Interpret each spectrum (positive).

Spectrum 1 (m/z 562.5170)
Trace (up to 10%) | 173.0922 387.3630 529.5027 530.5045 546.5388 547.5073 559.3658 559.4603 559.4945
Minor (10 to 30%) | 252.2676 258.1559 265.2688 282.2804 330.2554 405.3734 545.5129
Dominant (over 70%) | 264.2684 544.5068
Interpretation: [M+H]+ of Cer 18:1;O2/18:2, C36H67NO3 (rule-based lipid annotation). Double-bond positions are not determined. It comes off at 801 s.
Fragment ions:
252.2676 C17H34N+
264.2684 C18H34N+
282.2804 C18H36NO+
387.3630 C27H47O+
405.3734 C27H49O2+
544.5068 C36H66NO2+ loss of H2O

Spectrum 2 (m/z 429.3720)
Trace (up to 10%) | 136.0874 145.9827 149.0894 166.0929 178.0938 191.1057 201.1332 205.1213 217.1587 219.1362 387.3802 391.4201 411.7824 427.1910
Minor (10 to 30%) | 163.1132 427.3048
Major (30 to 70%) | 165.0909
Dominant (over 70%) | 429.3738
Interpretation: Composition C29H49O2+; not identified further. Confidence 0.99. It comes off at 814 s.
Fragment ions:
165.0909 C10H13O2+
191.1057 C12H15O2+
205.1213 C13H17O2+
217.1587 C15H21O+
429.3738 C29H49O2+ (precursor)

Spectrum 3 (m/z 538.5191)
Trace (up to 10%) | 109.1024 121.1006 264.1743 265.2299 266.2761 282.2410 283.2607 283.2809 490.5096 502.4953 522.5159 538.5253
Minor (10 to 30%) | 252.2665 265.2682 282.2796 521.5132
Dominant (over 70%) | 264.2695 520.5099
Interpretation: ceramide; Cer 18:1;O2/16:0; C34H67NO3; [M+H]+. It comes off at 830 s.
Fragment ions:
264.2695 C18H34N+
282.2796 C18H36NO+
520.5099 C34H66NO2+ loss of H2O
538.5253 C34H68NO3+ (precursor)

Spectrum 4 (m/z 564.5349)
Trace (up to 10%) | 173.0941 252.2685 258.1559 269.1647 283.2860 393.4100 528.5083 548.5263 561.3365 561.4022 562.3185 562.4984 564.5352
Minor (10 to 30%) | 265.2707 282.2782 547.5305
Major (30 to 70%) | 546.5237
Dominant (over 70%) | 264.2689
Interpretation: Level 3: Cer 18:1;O2/18:1 | C36H69NO3 | [M+H]+. It comes off at 836 s.
Fragment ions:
252.2685 C17H34N+
264.2689 C18H34N+
282.2782 C18H36NO+
546.5237 C36H68NO2+ loss of H2O
564.5352 C36H70NO3+ (precursor)

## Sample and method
Sample origin: Mus musculus
Instrument: maXis
Preparation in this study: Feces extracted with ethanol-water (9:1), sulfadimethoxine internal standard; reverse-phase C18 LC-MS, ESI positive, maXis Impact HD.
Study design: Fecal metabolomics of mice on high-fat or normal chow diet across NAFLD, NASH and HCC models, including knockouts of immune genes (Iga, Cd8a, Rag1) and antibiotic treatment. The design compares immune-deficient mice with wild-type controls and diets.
Sample metadata: method: reverse phase C18, ESI positive, maXis Impact HD; extract: ethanol-water (9:1); strain: C57Bl/6; genotype: Iga knockout; time: 6 months; antibiotics: none; material: feces; treatment: high-fat diet; health: NASH, obesity, no IgA
Title: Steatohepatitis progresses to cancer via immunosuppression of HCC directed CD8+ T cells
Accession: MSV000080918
